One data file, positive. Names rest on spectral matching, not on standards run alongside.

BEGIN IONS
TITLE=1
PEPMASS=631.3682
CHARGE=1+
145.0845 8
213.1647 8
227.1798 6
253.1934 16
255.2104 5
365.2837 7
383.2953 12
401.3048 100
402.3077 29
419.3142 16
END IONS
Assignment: C32H55O12+; most likely C32H54O12 as [M+H]+. No structure assigned. Likely class: Steroids and steroid derivatives. (p = 0.94). Retention 4.4 min.

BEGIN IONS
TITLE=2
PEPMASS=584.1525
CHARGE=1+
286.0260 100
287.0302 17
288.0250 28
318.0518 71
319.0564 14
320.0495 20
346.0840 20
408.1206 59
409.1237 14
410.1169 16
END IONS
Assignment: Peaks explained: 408.1206 C20H23ClNO6+, 346.0840 C18H17ClNO4+, 318.0518 C16H13ClNO4+, 286.0260 C15H9ClNO3+. C26H31ClNO12+; most likely C26H30ClNO12 as [M+H]+. No structure assigned. Likely class: Organooxygen compounds. (p = 0.96). Retention 4.4 min.
Structure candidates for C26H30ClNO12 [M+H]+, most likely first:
- CCOC(=O)c1c(COCCOC2OC(C(=O)O)C(O)C(O)C2O)nc(C)c(C(=O)OC)c1-c1ccccc1Cl (in silico): 11%
- none of these: 89%

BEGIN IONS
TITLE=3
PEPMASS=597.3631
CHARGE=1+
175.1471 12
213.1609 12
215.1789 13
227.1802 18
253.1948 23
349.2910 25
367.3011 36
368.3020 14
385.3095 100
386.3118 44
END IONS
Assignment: Composition C32H53O10+; not identified further. Likely class: Steroids and steroid derivatives. (p = 0.98). Retention 4.7 min.

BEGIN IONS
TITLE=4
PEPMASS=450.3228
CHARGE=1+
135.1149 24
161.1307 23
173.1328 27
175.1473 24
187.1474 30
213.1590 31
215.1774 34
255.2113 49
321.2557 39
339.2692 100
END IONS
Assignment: Tentative: glycodeoxycholic acid (C26H43NO5, [M+H]+), CC(CCC(=O)NCC(=O)O)C1CCC2C3CCC4CC(O)CCC4(C)C3CC(O)C12C, or a close isomer. The isomer Glycohyodeoxycholic acid (CC(CCC(=O)NCC(=O)O)C1CCC2C3CC(O)C4CC(O)CCC4(C)C3CCC12C) fits about as well. Compound class: Lipids and lipid-like molecules > Steroids and steroid derivatives. Retention 4.8 min.

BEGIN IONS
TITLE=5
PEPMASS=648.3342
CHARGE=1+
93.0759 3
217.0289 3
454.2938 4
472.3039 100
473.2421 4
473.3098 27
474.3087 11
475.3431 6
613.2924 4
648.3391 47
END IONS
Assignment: C32H51NNaO11+; most likely C32H51NO11 as [M+Na]+. No structure assigned. Likely class: Steroids and steroid derivatives. (p = 0.96). Retention 4.9 min.
Structure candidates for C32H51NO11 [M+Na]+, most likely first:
- Glycochenodeoxycholic acid 3-glucuronide, CC(CCC(=O)NCC(=O)O)C1CCC2C3C(O)CC4CC(OC5OC(C(=O)O)C(O)C(O)C5O)CCC4(C)C3CCC12C: 14%
- CC(CCC(=O)NCC(=O)O)C1CCC2C3CCC4CC(OC5OC(C(=O)O)C(O)C(O)C5O)CCC4(C)C3CC(O)C12C (in silico): 10%
- none of these: 76%

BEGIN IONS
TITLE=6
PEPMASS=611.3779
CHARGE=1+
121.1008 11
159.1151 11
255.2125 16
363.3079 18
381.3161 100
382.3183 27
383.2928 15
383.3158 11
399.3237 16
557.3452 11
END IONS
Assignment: Composition C33H55O10+; not identified further. Likely class: Steroids and steroid derivatives. (p = 0.98). Retention 4.9 min.

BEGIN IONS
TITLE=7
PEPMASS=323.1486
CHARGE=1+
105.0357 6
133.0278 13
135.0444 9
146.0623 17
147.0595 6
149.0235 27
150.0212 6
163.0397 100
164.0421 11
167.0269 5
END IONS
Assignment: C17H23O6+; most likely C17H22O6 as [M+H]+. No structure assigned. Likely class: Benzene and substituted derivatives. (p = 0.97). Retention 5.3 min.

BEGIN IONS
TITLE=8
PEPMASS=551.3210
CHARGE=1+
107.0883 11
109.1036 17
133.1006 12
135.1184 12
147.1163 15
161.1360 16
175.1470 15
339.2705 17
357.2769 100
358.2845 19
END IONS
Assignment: Peaks explained: 357.2769 C24H37O2+, 339.2705 C24H35O+, 175.1470 C13H19+, 147.1163 C11H15+, 133.1006 C10H13+. Composition C30H47O9+; not identified further. Likely class: Steroids and steroid derivatives. (p = 1.00). Retention 5.3 min.

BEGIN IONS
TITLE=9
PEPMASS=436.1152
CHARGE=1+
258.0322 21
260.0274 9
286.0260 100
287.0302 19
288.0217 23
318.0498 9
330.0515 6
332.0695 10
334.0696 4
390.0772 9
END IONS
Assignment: C21H23ClNO7+; most likely C21H22ClNO7 as [M+H]+. No structure assigned. (p = 0.92). Retention 5.6 min.
Structure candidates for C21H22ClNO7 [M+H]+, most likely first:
- CCOC(=O)c1c(COCC(=O)OC)nc(C)c(C(=O)OC)c1-c1ccccc1Cl (in silico): 20%
- none of these: 80%

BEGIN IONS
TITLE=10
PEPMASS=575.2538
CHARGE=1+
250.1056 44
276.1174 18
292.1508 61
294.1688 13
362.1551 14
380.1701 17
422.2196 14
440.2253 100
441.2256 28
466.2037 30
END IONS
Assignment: Assigned ions: 294.1688 C16H24NO4+, 292.1508 C20H19FN+, 276.1174 C19H15FN+, 250.1056 C13H16NO4+. Level 3: C33H35FN2O6 | [M+H]+ | para-Hydroxyatorvastatin or isomer | CC(C)c1c(C(=O)Nc2ccc(O)cc2)c(-c2ccccc2)c(-c2ccc(F)cc2)n1CCC(O)CC(O)CC(=O)O The isomer ortho-Hydroxyatorvastatin (CC(C)c1c(C(=O)Nc2ccccc2O)c(-c2ccccc2)c(-c2ccc(F)cc2)n1CCC(O)CC(O)CC(=O)O) fits about as well. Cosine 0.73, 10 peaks. Retention 5.7 min.

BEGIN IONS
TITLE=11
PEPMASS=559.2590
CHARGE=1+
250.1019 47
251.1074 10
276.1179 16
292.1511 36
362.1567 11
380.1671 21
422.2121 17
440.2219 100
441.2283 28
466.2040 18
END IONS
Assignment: Assigned ions: 292.1511 C20H19FN+, 250.1019 C17H13FN+. C33H36FN2O5+; most likely C33H35FN2O5 as [M+H]+. No structure assigned. Likely class: Pyrroles. (p = 0.99). Retention 5.8 min.

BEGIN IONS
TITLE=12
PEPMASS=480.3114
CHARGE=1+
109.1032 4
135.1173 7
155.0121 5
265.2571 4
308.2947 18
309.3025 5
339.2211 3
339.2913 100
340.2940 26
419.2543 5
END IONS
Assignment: The precursor loses C2H8NO4P (phosphoethanolamine) to 339.2913. Level 3: C23H46NO7P | [M+H]+ | LPE 18:1 or isomer. Double-bond position and branching are not determined. Belongs to lysophosphatidylethanolamine. Retention 6.6 min.

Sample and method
Sample origin: Homo sapiens
MS platform: maXis
Material: plasma
Study: S aureus infection biomarkers
Accession: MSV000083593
